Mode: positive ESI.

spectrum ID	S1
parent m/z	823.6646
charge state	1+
640.5968 12
764.5930 22 "C43H84NNaO6P+ (C3H9N lost)"
823.6632 100 "C46H93N2NaO6P+ (precursor)"
-> [M+Na]+ of SM 41:1;O2, C46H93N2O6P. RT = 481 s

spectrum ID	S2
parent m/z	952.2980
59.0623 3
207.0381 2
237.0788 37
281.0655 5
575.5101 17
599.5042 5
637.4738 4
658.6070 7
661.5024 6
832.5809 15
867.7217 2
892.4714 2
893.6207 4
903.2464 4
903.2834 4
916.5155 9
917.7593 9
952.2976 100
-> Unassigned. RT = 520 s

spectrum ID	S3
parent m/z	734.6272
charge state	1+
261.2227 2
435.3436 8
437.3595 12 "C27H49O4+"
439.3736 8
461.3628 8 "C29H49O4+"
463.3743 2
467.4037 1
489.3923 3 "C31H53O4+"
517.4216 3 "C33H57O4+"
545.4519 3
547.4701 4 "C35H63O4+ (C10H21NO2 lost)"
573.4804 6
575.4940 10
601.5201 6 "C39H69O4+ (C6H15NO2 lost)"
601.5479 1
699.5925 3 "C45H79O5+ (H2O + NH3 lost)"
717.5994 7 "C45H81O6+ (NH3 lost)"
734.6215 100 "C45H84NO6+ (precursor)"
-> triacylglycerol; TG 42:3; C45H80O6; [M+NH4]+. Only the total of carbons and double bonds is known. RT = 542 s

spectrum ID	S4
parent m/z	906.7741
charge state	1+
184.0717 13 "C9H12O4+•"
265.2509 3
277.2148 9 "C18H29O2+"
417.3430 3
491.3728 21 "C30H51O5+"
507.4183 5
577.5157 67 "C37H69O4+"
578.5275 3
589.4832 52 "C37H65O5+"
615.4911 98
633.5165 3
747.6107 58 "C46H83O7+ (C9H21NO lost)"
843.7714 3
853.7223 16 "C55H97O6+ (2 H2O + NH3 lost)"
853.7443 3
871.7339 100 "C55H99O7+ (H2O + NH3 lost)"
888.7471 3
889.7192 3
-> Tentative composition C55H104NO8+. RT = 527 s

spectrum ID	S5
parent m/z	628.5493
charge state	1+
127.1072 2
239.2380 2 "C16H31O+"
355.2814 36
371.1067 1
383.3115 25
411.3431 23
439.3782 14 "C27H51O4+ (C10H23NO2 lost)"
467.4074 22 "C29H55O4+ (C8H19NO2 lost)"
495.4383 8 "C31H59O4+ (C6H15NO2 lost)"
523.4673 6
523.4852 2
551.4966 3
551.5182 2
593.5229 4
593.5546 10
611.3445 2
611.4091 1
628.5500 100 "C37H74NO6+ (precursor)"
-> Level 3: TG 34:0 | C37H70O6 | [M+NH4]+. Only the total of carbons and double bonds is known. RT = 497 s

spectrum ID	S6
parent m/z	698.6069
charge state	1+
147.1173 2
161.1320 3
277.2155 3
295.2251 9 "C18H31O3+"
369.3506 100 "C27H45+"
663.5667 16 "C45H75O3+ (H2O + NH3 lost)"
680.5969 2
698.6062 91 "C45H80NO4+ (precursor)"
-> Likely formula C45H76O4 ([M+NH4]+, ion C45H80NO4+). RT = 513 s

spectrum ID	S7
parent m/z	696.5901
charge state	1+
147.1172 2
215.1769 2
293.2117 9 "C18H29O3+"
311.2234 11 "C21H29NO+•"
369.3503 83 "C27H45+"
370.3635 7
397.3287 6 "C24H45O4+"
411.3524 2
437.3647 4
439.3711 4
495.4360 4
563.4881 3
577.4995 3
579.5258 4
581.5388 28
678.6781 11
679.5563 4
696.5934 100 "C45H78NO4+ (precursor)"
-> The ion is C45H78NO4+. Class: Steroids and steroid derivatives. RT = 543 s

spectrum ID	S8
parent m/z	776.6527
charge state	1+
184.0731 11 "C5H15NO4P+"
479.3766 2
503.3578 1
579.5300 16
660.6073 1 "C39H83NO4P+ (C5H8O3 lost)"
663.4417 1
715.4667 1
716.4389 1
716.4664 1
716.4987 2
720.5541 5
720.5817 2
776.6434 100 "C44H91NO7P+ (precursor)"
-> ether phosphatidylcholine; PC O-36:0; C44H90NO7P; [M+H]+. Only the total of carbons and double bonds is known. RT = 483 s

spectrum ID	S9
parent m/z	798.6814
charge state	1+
250.2558 4
264.2683 17 "C18H34N+"
391.2830 4
600.6053 10 "C41H78NO+ (C6H14O7 lost)"
602.6212 3
618.6158 43 "C41H80NO2+ (C6H12O6 lost)"
636.6292 6
780.6660 100 "C47H90NO7+ (H2O lost)"
798.6741 65 "C47H92NO8+ (precursor)"
-> Tentative: HexCer 18:1;O2/23:0 (C47H91NO8, [M+H]+). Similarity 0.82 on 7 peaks. RT = 490 s

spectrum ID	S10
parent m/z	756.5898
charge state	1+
184.0711 2
322.3570 1
335.3371 1
337.2723 24 "C21H37O3+"
339.2906 1
365.3086 1
420.3237 16 "C22H47NO4P+"
460.2868 3
593.5660 1
597.5494 1
597.5720 1
615.5676 9 "C41H75O3+ (C2H8NO4P lost)"
738.5800 1
756.5860 100 "C43H83NO7P+ (precursor)"
-> The ion is C43H83NO7P+. RT = 472 s

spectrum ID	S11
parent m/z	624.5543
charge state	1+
251.2470 3
325.2729 16 "C20H37O3+"
327.2897 12 "C20H39O3+"
337.2716 8 "C21H37O3+"
339.2876 14 "C21H39O3+"
589.5183 100 "C38H69O4+ (H2O + NH3 lost)"
589.5819 2
607.5241 6
624.5507 34 "C38H74NO5+ (precursor)"
-> Likely formula C38H70O5 ([M+NH4]+, ion C38H74NO5+). Class: Glycerolipids. RT = 469 s

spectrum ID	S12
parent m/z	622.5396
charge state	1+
264.2694 4 "C18H34N+"
323.2560 5 "C20H35O3+"
325.2721 17 "C20H37O3+"
337.2797 16
349.2702 2
587.5059 100 "C38H67O4+ (H2O + NH3 lost)"
587.5622 2
604.6088 2
605.3014 3
605.4525 2
605.5198 8
622.5370 43 "C38H72NO5+ (precursor)"
-> Tentative composition C38H72NO5+. RT = 447 s

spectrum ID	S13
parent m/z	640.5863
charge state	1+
339.2880 23 "C21H39O3+"
341.3045 26 "C21H41O3+"
605.5480 100 "C39H73O4+ (H2O + NH3 lost)"
623.5606 5 "C39H75O5+ (NH3 lost)"
640.5862 29 "C39H78NO5+ (precursor)"
-> Likely formula C39H74O5 ([M+NH4]+, ion C39H78NO5+). RT = 508 s

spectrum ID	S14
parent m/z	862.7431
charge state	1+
243.2078 2
261.2196 6 "C18H29O+"
545.4533 5 "C35H61O4+"
547.4699 3
549.4804 26
571.4704 14
573.4841 10 "C37H65O4+"
575.5012 4
599.4999 11
809.6881 7
809.7331 2
827.7095 100 "C53H95O6+ (H2O + NH3 lost)"
862.7428 67 "C53H100NO7+ (precursor)"
-> Likely formula C53H96O7 ([M+NH4]+, ion C53H100NO7+). RT = 539 s

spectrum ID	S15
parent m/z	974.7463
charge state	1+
264.2696 9 "C18H34N+"
282.2812 2
614.6104 5 "C38H80NO4+"
632.6284 53
650.6431 10 "C42H84NO3+"
794.6560 1
794.6958 2
812.6814 2
914.6627 10 "C51H94O13+•"
956.7347 56 "C54H102NO12+ (H2O lost)"
974.7422 100 "C54H104NO13+ (precursor)"
-> Likely formula C54H103NO13 ([M+H]+, ion C54H104NO13+). RT = 489 s

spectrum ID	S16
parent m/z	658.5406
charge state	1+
131.0870 2
171.1152 2
201.1626 3 "C15H21+"
203.1797 4 "C15H23+"
267.2121 4
269.2292 5
285.2195 8 "C20H29O+"
287.2370 4 "C20H31O+"
311.2535 3
337.2736 26 "C21H37O3+"
339.2868 42
359.2631 3
361.2665 3
593.3764 2
623.4103 2
623.5004 74 "C41H67O4+ (H2O + NH3 lost)"
641.5155 64 "C41H69O5+ (NH3 lost)"
658.5420 100 "C41H72NO5+ (precursor)"
-> Tentative composition C41H72NO5+. RT = 440 s

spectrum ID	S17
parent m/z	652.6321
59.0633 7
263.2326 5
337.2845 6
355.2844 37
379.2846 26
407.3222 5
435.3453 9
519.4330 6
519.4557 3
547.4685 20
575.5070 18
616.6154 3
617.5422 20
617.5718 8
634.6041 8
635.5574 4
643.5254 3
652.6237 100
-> No annotation. RT = 483 s

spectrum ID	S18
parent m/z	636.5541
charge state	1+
337.2737 12 "C21H37O3+"
339.2894 18 "C21H39O3+"
601.5184 100 "C39H69O4+ (H2O + NH3 lost)"
619.5297 11 "C39H71O5+ (NH3 lost)"
636.5529 40 "C39H74NO5+ (precursor)"
-> Likely formula C39H70O5 ([M+NH4]+, ion C39H74NO5+). Class: Glycerolipids. RT = 469 s

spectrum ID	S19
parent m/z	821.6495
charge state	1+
638.5834 11
761.4224 5
762.5729 19 "C43H82NNaO6P+ (C3H9N lost)"
821.6472 100 "C46H91N2NaO6P+ (precursor)"
-> Likely formula C46H91N2O6P ([M+Na]+, ion C46H91N2NaO6P+). Class: Sphingolipids. RT = 455 s

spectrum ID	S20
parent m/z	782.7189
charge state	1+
88.1134 26
184.0725 100 "C9H12O4+•"
495.4238 6
523.4723 29 "C33H63O4+"
551.4684 6
551.4975 68
599.4932 7
599.5122 7
705.5478 7
723.4775 5
765.6407 10
-> The ion is best explained as C48H96NO6+. RT = 570 s

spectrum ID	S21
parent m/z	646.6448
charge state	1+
147.1176 1 "C11H15+"
161.1321 1 "C12H17+"
252.2679 1 "C17H34N+"
264.2673 8 "C18H34N+"
266.2847 2 "C18H36N+"
277.2118 1
278.2840 21 "C19H36N+"
282.2808 1
287.2747 1
292.3008 2 "C20H38N+"
296.2945 4 "C19H38NO+"
367.3304 2
368.3467 1
369.3513 12
370.3547 19
628.6353 9 "C43H82NO+ (H2O lost)"
644.5801 1
646.6484 100 "C43H84NO2+ (precursor)"
-> The ion is C43H84NO2+. RT = 543 s

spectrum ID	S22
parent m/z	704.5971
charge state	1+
147.1157 2
161.1325 2
243.2126 3
301.2119 6
367.3329 3
369.3502 100 "C27H45+"
669.5638 27
686.5939 2
704.5916 42 "C47H78NO3+ (precursor)"
-> [M+NH4]+ of CE 20:5;O, C47H74O3. RT = 539 s

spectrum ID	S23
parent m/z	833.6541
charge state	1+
650.5820 13
774.5723 22 "C44H82NNaO6P+ (C3H9N lost)"
830.9845 1
833.6450 100 "C47H91N2NaO6P+ (precursor)"
-> [M+Na]+ of SM 42:3;O2, C47H91N2O6P. RT = 438 s

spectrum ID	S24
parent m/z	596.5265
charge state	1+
165.0887 4
207.1054 8
245.2208 3
263.2509 3
297.2462 4
299.2605 41 "C21H33N+•"
309.1755 6
311.2575 7 "C19H35O3+"
325.2730 11 "C20H37O3+"
337.2649 13
337.2798 15
449.3372 5
533.4451 7
561.4891 100 "C36H65O4+ (H2O + NH3 lost)"
579.4624 7
579.4890 9
579.5183 4
596.5248 39 "C36H70NO5+ (precursor)"
-> The ion is C36H70NO5+. RT = 439 s

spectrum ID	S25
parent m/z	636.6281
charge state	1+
250.2508 7
252.2673 4
264.2677 39 "C18H34N+"
282.2782 6 "C18H36NO+"
588.6075 3
600.6049 12 "C41H78NO+ (2 H2O lost)"
618.6166 100 "C41H80NO2+ (H2O lost)"
636.6272 28 "C41H82NO3+ (precursor)"
-> Cer 18:1;O2/23:0, C41H81NO3, [M+H]+; ceramide by its class-specific fragments. Double-bond positions are not determined. RT = 521 s

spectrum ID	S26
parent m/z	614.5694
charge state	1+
313.2721 9 "C19H37O3+"
341.3047 10 "C21H41O3+"
579.5332 100 "C37H71O4+ (H2O + NH3 lost)"
597.5479 3
614.5696 11 "C37H76NO5+ (precursor)"
-> Tentative composition C37H76NO5+. RT = 506 s

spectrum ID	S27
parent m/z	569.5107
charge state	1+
241.8673 6
313.2729 44 "C19H37O3+"
551.5060 100 "C35H67O4+ (H2O lost)"
551.5391 6
552.5518 24
-> Tentative composition C35H69O5+. RT = 474 s

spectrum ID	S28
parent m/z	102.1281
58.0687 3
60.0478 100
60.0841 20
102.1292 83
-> Unassigned. RT = 477 s

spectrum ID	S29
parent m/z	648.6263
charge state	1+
252.2682 2
262.2535 15 "C18H32N+"
264.2675 24 "C18H34N+"
280.2645 3
282.2784 4
600.6060 2
612.6105 10 "C42H78NO+ (2 H2O lost)"
630.6174 100 "C42H80NO2+ (H2O lost)"
648.6251 39 "C42H82NO3+ (precursor)"
-> Likely formula C42H81NO3 ([M+H]+, ion C42H82NO3+). RT = 511 s

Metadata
Run type: pooled QC
Method: positive mode QTOF
Project: Metabolomics Workbench ST000680 - GNPS - Functional genomics study on Non Alcoholic fatty liver disease (NAFLD) - part III
Tags: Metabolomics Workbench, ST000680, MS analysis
